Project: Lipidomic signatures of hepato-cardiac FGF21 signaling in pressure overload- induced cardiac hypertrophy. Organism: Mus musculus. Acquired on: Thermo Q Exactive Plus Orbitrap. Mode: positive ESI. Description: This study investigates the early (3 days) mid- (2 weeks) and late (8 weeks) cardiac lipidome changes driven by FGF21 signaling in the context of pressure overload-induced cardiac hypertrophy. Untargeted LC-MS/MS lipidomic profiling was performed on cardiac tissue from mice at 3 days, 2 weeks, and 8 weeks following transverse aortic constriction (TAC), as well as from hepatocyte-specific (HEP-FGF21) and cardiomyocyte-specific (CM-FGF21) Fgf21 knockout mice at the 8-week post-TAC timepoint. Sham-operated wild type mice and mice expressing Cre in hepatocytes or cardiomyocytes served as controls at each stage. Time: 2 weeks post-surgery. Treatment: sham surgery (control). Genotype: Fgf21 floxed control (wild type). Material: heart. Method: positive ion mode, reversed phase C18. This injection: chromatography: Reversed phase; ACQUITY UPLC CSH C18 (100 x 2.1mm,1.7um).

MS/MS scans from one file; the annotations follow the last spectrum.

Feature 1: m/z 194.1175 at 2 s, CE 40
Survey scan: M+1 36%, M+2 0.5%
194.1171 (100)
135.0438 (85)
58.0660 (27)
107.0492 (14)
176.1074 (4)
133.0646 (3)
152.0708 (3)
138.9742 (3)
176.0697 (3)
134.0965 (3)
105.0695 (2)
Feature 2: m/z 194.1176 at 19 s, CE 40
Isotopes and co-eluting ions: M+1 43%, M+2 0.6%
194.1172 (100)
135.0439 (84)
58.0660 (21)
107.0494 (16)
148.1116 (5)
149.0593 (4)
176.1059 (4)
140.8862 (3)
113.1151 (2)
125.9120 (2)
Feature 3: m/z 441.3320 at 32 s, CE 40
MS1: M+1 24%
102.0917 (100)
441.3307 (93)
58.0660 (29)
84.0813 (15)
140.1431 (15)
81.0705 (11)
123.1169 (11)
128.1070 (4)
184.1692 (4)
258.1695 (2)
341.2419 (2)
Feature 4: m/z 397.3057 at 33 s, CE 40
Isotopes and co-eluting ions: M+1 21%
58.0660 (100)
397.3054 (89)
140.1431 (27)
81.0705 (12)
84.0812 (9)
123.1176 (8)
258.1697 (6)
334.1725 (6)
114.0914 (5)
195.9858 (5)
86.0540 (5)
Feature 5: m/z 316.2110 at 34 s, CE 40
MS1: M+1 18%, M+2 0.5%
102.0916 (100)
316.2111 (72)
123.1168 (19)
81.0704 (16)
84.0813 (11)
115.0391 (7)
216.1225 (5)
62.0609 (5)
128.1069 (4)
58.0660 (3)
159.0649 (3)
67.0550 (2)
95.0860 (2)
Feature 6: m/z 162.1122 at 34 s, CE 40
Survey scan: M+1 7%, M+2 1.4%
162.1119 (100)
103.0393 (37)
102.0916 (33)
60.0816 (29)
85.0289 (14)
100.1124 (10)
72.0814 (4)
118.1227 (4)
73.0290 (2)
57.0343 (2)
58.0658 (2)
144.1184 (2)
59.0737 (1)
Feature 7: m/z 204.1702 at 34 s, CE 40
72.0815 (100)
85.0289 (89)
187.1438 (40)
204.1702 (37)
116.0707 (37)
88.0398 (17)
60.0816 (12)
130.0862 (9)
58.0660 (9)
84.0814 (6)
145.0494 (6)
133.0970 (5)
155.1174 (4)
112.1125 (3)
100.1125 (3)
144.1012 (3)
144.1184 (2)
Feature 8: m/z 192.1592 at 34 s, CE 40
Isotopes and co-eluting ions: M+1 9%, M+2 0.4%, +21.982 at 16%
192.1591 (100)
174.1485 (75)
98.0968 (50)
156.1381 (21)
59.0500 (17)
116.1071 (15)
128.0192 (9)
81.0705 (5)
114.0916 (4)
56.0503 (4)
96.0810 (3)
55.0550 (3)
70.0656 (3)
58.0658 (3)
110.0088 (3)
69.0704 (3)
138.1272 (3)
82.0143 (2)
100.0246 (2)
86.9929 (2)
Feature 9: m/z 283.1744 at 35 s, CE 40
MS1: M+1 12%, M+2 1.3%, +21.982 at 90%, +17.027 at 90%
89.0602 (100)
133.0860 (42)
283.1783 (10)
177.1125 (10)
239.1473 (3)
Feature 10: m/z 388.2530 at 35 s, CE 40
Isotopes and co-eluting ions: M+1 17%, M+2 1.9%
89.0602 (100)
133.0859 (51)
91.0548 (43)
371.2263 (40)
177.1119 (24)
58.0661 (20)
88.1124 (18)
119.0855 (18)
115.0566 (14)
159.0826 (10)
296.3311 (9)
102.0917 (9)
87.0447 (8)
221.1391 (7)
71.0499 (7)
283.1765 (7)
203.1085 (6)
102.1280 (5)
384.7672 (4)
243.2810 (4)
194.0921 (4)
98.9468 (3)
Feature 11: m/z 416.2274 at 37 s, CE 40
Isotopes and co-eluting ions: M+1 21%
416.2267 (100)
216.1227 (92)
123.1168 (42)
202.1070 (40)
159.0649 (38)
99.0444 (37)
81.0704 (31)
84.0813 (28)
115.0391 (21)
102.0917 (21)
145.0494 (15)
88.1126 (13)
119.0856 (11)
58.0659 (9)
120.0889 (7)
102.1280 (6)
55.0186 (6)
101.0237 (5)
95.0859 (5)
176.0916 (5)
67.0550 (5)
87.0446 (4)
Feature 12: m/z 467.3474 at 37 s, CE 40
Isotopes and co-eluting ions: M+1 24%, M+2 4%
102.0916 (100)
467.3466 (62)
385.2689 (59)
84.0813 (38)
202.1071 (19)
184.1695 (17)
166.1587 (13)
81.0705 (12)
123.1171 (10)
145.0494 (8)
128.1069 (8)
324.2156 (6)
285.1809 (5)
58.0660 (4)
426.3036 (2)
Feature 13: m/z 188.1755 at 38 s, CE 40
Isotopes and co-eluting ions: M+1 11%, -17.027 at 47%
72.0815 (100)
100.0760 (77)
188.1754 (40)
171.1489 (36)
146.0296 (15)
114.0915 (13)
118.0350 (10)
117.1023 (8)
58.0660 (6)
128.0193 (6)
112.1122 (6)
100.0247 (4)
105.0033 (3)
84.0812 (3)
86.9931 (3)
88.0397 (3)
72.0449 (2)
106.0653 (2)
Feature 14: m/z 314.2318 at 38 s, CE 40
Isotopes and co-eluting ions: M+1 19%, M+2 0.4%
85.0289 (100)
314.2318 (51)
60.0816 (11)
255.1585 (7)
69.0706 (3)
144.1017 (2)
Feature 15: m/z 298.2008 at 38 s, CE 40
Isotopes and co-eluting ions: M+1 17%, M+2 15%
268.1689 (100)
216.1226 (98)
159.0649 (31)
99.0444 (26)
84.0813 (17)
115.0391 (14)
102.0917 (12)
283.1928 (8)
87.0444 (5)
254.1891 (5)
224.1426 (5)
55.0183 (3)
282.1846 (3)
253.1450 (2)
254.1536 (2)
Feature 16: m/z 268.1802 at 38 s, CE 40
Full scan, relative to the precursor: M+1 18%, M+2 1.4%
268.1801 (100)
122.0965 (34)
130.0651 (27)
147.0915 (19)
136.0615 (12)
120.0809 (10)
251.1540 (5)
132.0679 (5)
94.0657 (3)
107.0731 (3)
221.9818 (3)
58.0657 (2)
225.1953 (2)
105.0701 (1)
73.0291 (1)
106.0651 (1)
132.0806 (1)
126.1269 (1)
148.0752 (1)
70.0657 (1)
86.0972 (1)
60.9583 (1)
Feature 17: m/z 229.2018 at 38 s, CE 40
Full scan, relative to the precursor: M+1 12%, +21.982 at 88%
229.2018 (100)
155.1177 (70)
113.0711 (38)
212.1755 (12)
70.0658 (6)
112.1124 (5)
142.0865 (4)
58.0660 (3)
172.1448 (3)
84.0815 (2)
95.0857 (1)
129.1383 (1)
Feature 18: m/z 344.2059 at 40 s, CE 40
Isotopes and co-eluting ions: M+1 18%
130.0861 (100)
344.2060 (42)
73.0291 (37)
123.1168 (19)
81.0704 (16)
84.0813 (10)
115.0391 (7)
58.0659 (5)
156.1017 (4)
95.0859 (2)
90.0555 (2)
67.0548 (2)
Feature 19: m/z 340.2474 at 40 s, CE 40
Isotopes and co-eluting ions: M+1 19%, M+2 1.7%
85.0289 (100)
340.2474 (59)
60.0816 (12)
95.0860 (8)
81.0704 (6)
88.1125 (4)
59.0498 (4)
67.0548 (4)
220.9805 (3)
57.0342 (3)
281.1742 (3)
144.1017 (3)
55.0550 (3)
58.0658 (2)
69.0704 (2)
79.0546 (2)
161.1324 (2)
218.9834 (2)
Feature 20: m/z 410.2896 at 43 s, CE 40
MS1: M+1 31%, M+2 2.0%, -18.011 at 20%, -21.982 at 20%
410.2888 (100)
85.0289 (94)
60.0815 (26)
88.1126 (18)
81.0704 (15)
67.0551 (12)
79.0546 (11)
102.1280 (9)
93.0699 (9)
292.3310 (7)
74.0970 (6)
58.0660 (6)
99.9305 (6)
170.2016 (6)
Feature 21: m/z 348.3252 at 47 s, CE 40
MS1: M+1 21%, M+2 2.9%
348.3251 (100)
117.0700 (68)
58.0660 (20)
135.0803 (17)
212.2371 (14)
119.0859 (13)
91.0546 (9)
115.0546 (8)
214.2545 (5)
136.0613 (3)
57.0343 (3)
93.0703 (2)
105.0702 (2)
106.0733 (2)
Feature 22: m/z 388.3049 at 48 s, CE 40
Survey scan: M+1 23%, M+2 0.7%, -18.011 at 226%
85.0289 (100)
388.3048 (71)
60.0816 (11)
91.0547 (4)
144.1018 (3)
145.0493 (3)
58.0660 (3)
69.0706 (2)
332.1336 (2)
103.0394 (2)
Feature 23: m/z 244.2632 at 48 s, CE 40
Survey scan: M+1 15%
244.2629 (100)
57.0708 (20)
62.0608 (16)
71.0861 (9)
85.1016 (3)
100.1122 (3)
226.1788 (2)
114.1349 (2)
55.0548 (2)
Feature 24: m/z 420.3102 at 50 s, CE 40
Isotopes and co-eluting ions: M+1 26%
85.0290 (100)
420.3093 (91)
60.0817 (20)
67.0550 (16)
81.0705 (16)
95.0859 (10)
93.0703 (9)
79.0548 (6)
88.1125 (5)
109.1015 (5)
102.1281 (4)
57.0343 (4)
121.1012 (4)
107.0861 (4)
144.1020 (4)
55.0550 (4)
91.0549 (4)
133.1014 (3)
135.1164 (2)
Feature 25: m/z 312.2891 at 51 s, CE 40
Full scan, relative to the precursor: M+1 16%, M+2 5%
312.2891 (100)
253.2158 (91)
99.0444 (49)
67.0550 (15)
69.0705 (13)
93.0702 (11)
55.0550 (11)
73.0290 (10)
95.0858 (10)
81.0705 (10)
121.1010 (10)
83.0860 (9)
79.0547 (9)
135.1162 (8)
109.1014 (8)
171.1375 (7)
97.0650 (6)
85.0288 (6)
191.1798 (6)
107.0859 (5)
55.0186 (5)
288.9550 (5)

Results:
1 (194.1175): No annotation.
2 (194.1176): Unassigned.
3 (441.3320): The ion is C24H45N2O5+. Likely class: Piperidines.
Fragment ions: 441.3307 precursor; 140.1431 C9H18N+; 128.1070 C7H14NO+; 123.1169 C9H15+; 102.0917 C5H12NO+; 84.0813 C5H10N+; 81.0705 C6H9+; 58.0660 C3H8N+
4 (397.3057): Ion C22H41N2O4+, likely [M+H]+ of C22H40N2O4; structure open. Likely class: Fatty Acyls. Estimated probability 0.98.
Fragment ions: 397.3054 precursor; 258.1697 C13H24NO4+; 140.1431 C9H18N+; 123.1176 C9H15+; 114.0914 C6H12NO+; 84.0812 C5H10N+; 81.0705 C6H9+; 58.0660 C3H8N+
Possible structures for C22H40N2O4 [M+H]+ (probability): bis(2,2,6,6-tetramethylpiperidin-4-yl) butanedioate, CC1(C)CC(OC(=O)CCC(=O)OC2CC(C)(C)NC(C)(C)C2)CC(C)(C)N1, p=0.22; CC(C(=O)OC1CC(C)(C)NC(C)(C)C1)C(=O)OC1CC(C)(C)NC(C)(C)C1, p=0.07; CC1(C)CC(OC(=O)C(CC(=O)O)C2CC(C)(C)NC(C)(C)C2)CC(C)(C)N1, p=0.04; not listed, p=0.67
5 (316.2110): Ion C16H30NO5+, likely [M+H]+ of C16H29NO5; structure open. Likely class: Fatty Acyls.
Fragment ions: 316.2111 precursor; 216.1225 C10H18NO4+; 128.1069 C7H14NO+; 123.1168 C9H15+; 115.0391 C5H7O3+; 102.0916 C5H12NO+; 84.0813 C5H10N+; 81.0704 C6H9+; 62.0609 C2H8NO+
Possible structures for C16H29NO5 [M+H]+ (probability): COC(=O)CCC(=O)OCCN1C(C)(C)CC(O)CC1(C)C, p=0.11; CC1(C)CC(OC(=O)CCCC(=O)O)CC(C)(C)N1CCO (in silico), p=0.03; COC(=O)CCC(=O)OC1CC(C)(C)N(CCO)C(C)(C)C1 (in silico), p=0.03; not listed, p=0.83
6 (162.1122): The ion is C7H16NO3+.
Fragment ions: 162.1119 precursor; 118.1227 C6H16NO+ (CO2 lost); 103.0393 C4H7O3+ (C3H9N lost); 102.0916 C5H12NO+ (C2H4O2 lost); 100.1124 C6H14N+ (CH2O3 lost); 85.0289 C4H5O2+ (C3H11NO lost); 73.0290 C3H5O2+ (C4H11NO lost); 72.0814 C4H10N+ (C3H6O3 lost); 60.0816 C3H10N+; 58.0658 C3H8N+; 57.0343 C3H5O+
7 (204.1702): Ion C9H22N3O2+, likely [M+H]+ of C9H21N3O2; structure open.
Fragment ions: 204.1702 precursor; 187.1438 C9H19N2O2+ (NH3 lost); 155.1174 C8H15N2O+ (CH7NO lost); 133.0970 C5H13N2O2+ (C4H9N lost); 130.0862 C6H12NO2+ (C3H10N2 lost); 116.0707 C5H10NO2+ (C4H12N2 lost); 88.0398 C3H6NO2+; 85.0289 C4H5O2+; 84.0814 C5H10N+; 72.0815 C4H10N+; 60.0816 C3H10N+; 58.0660 C3H8N+
Possible structures for C9H21N3O2 [M+H]+ (probability): NCCCCNCCCNC(=O)CO (in silico), p=0.13; NCCCNCCCCNC(=O)CO (in silico), p=0.10; not listed, p=0.77
8 (192.1592): Level 2: Triisopropanolamine | C9H21NO3 | [M+H]+ | CC(O)CN(CC(C)O)CC(C)O.
Fragment ions: 192.1591 precursor; 174.1485 C9H20NO2+ (H2O lost); 156.1381 C9H18NO+ (2 H2O lost); 138.1272 C9H16N+ (3 H2O lost); 116.1071 C6H14NO+ (C3H8O2 lost); 114.0916 C6H12NO+ (C3H10O2 lost); 98.0968 C6H12N+ (C3H10O3 lost); 96.0810 C6H10N+ (C3H12O3 lost); 81.0705 C6H9+; 59.0500 C3H7O+
9 (283.1744): [M+H]+, C12H26O7, OCCOCCOCCOCCOCCOCCO, Hexaethylene glycol [level 2].
Fragment ions: 283.1783 precursor; 177.1125 C8H17O4+ (piece *CCOCCOCCOCCO); 133.0860 C6H13O3+ (piece *CCOCCOCCO); 89.0602 C4H9O2+ (piece *CCOCCO)
10 (388.2530): The ion is C16H38NO9+.
Fragment ions: 283.1765 C12H27O7+; 203.1085 C13H15O2+; 177.1119 C8H17O4+; 133.0859 C6H13O3+; 119.0855 C9H11+; 91.0548 C7H7+; 89.0602 C4H9O2+; 87.0447 C4H7O2+; 71.0499 C4H7O+
11 (416.2274): Ion C20H34NO8+, likely [M+H]+ of C20H33NO8; structure open.
Fragment ions: 416.2267 precursor; 216.1227 C10H18NO4+; 202.1070 C9H16NO4+; 176.0916 C7H14NO4+; 159.0649 C7H11O4+; 145.0494 C6H9O4+; 123.1168 C9H15+; 119.0856 C9H11+; 115.0391 C5H7O3+; 102.1280 C6H16N+; 102.0917 C5H12NO+; 101.0237 C4H5O3+; 99.0444 C5H7O2+; 95.0859 C7H11+; 88.1126 C5H14N+; 87.0446 C4H7O2+; 84.0813 C5H10N+; 81.0704 C6H9+; 67.0550 C5H7+; 58.0659 C3H8N+; 55.0186 C3H3O+
12 (467.3474): The ion is C26H47N2O5+. This ion alone may not settle the call. Estimated probability 0.93.
Fragment ions: 467.3466 precursor; 385.2689 C20H37N2O5+ (C6H10 lost); 285.1809 C14H25N2O4+; 202.1071 C9H16NO4+; 184.1695 C11H22NO+; 166.1587 C11H20N+; 145.0494 C6H9O4+; 128.1069 C7H14NO+; 123.1171 C9H15+; 102.0916 C5H12NO+; 84.0813 C5H10N+; 81.0705 C6H9+; 58.0660 C3H8N+
13 (188.1755): Level 2: N1-Acetylspermidine | C9H21N3O | [M+H]+ | CC(=O)NCCCNCCCCN. Belongs to Carboximidic acids and derivatives.
Fragment ions: 188.1754 precursor; 171.1489 C9H19N2O+ (NH3 lost); 117.1023 C5H13N2O+ (piece *NCCCNC(C)=O); 114.0915 C6H12NO+ (C3H10N2 lost); 112.1122 C7H14N+ (C2H8N2O lost); 100.0760 C5H10NO+ (piece *CCCNC(C)=O); 84.0812 C5H10N+; 72.0815 C4H10N+ (piece *CCCCN); 72.0449 C3H6NO+; 58.0660 C3H8N+
14 (314.2318): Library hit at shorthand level: CAR 10:1 | C17H32NO4 | [M]+. The chain is known only by its carbons and double bonds.
Fragment ions: 314.2318 precursor; 255.1585 C14H23O4+ (C3H9N lost); 85.0289 C4H5O2+; 60.0816 C3H10N+
15 (298.2008): Best ion formula, uncertain: C16H28NO4+. Estimated probability 0.60.
Fragment ions: 268.1689 C15H24O4+•; 216.1226 C10H18NO4+ (C6H10 lost); 159.0649 C7H11O4+; 115.0391 C5H7O3+; 102.0917 C5H12NO+; 99.0444 C5H7O2+; 87.0444 C4H7O2+; 84.0813 C5H10N+
16 (268.1802): Ion C17H22N3+, likely [M+H]+ of C17H21N3; structure open. Likely class: Benzene and substituted derivatives.
Fragment ions: 268.1801 precursor; 251.1540 C17H19N2+ (NH3 lost); 147.0915 C9H11N2+; 130.0651 C9H8N+; 122.0965 C8H12N+; 120.0809 C8H10N+; 105.0701 C8H9+; 94.0657 C6H8N+; 58.0657 C3H8N+
17 (229.2018): Ion C11H25N4O+, likely [M+H]+ of C11H24N4O; structure open. Estimated probability 0.91.
Fragment ions: 229.2018 precursor; 212.1755 C11H22N3O+ (NH3 lost); 155.1177 C8H15N2O+ (C3H10N2 lost); 113.0711 C5H9N2O+; 112.1124 C7H14N+; 70.0658 C4H8N+; 58.0660 C3H8N+
Possible structures for C11H24N4O [M+H]+ (probability): NCCCNCCCCN1CCCNC1=O (in silico), p=0.15; N-(3-aminopropyl)-N'-(3-isocyanatopropyl)butane-1,4-diamine, NCCCNCCCCNCCCN=C=O, p=0.03; not listed, p=0.82
18 (344.2059): The ion is C17H30NO6+. Estimated probability 0.97.
Fragment ions: 344.2060 precursor; 156.1017 C8H14NO2+; 130.0861 C6H12NO2+; 123.1168 C9H15+; 115.0391 C5H7O3+; 84.0813 C5H10N+; 81.0704 C6H9+; 73.0291 C3H5O2+; 58.0659 C3H8N+
19 (340.2474): Lipid: CAR 12:2 (C19H33NO4, [M+H]+).
Fragment ions: 340.2474 precursor; 95.0860 C7H11+; 88.1125 C5H14N+; 85.0289 C4H5O2+; 81.0704 C6H9+; 60.0816 C3H10N+
20 (410.2896): [M+H]+ of CAR 16:3;O, C23H39NO5 (rule-based lipid annotation). The places of the oxygens and of any double bond are not determined.
Fragment ions: 410.2888 precursor; 102.1280 C6H16N+; 93.0699 C7H9+; 88.1126 C5H14N+; 85.0289 C4H5O2+; 81.0704 C6H9+; 79.0546 C6H7+; 74.0970 C4H12N+; 67.0551 C5H7+; 60.0815 C3H10N+; 58.0660 C3H8N+
21 (348.3252): The ion is C23H42NO+. Likely class: Benzene and substituted derivatives. Estimated probability 1.00.
Fragment ions: 348.3251 precursor; 214.2545 C14H32N+; 212.2371 C14H30N+; 135.0803 C9H11O+; 119.0859 C9H11+; 117.0700 C9H9+; 115.0546 C9H7+; 91.0546 C7H7+; 58.0660 C3H8N+; 57.0343 C3H5O+
Possible structures for C23H42NO [M]+ (probability): CCCCCCCCCCCC[N+](C)(C)C(C)C(O)c1ccccc1, p=0.23; not listed, p=0.77
22 (388.3049): [M+H]+ of CAR 14:0;O, C21H41NO5 (rule-based lipid annotation). The places of the oxygens and of any double bond are not determined.
Fragment ions: 388.3048 precursor; 91.0547 C7H7+; 85.0289 C4H5O2+; 60.0816 C3H10N+
23 (244.2632): Ion C15H34NO+, likely [M+H]+ of C15H33NO; structure open. Estimated probability 0.98.
Fragment ions: 244.2629 precursor; 100.1122 C6H14N+; 85.1016 C6H13+; 71.0861 C5H11+; 62.0608 C2H8NO+; 57.0708 C4H9+; 55.0548 C4H7+
Possible structures for C15H33NO [M+H]+ (probability): 2-(tridecan-2-ylamino)ethanol, CCCCCCCCCCCC(C)NCCO, p=0.16; not listed, p=0.84
24 (420.3102): Level 3: CAR 18:4 | C25H41NO4 | [M+H]+. Double-bond position and branching are not determined.
Fragment ions: 420.3093 precursor; 144.1020 C7H14NO2+; 121.1012 C9H13+; 109.1015 C8H13+; 107.0861 C8H11+; 102.1281 C6H16N+; 95.0859 C7H11+; 93.0703 C7H9+; 88.1125 C5H14N+; 85.0290 C4H5O2+; 81.0705 C6H9+; 79.0548 C6H7+; 67.0550 C5H7+; 60.0817 C3H10N+; 57.0343 C3H5O+; 55.0550 C4H7+
25 (312.2891): Ion C19H38NO2+, likely [M]+ of C19H38NO2; structure open. Likely class: Organonitrogen compounds.
Fragment ions: 312.2891 precursor; 253.2158 C16H29O2+ (C3H9N lost); 171.1375 C10H19O2+; 121.1010 C9H13+; 109.1014 C8H13+; 107.0859 C8H11+; 99.0444 C5H7O2+; 97.0650 C6H9O+; 95.0858 C7H11+; 93.0702 C7H9+; 85.0288 C4H5O2+; 83.0860 C6H11+; 81.0705 C6H9+; 79.0547 C6H7+; 73.0290 C3H5O2+; 69.0705 C5H9+; 67.0550 C5H7+; 55.0550 C4H7+; 55.0186 C3H3O+
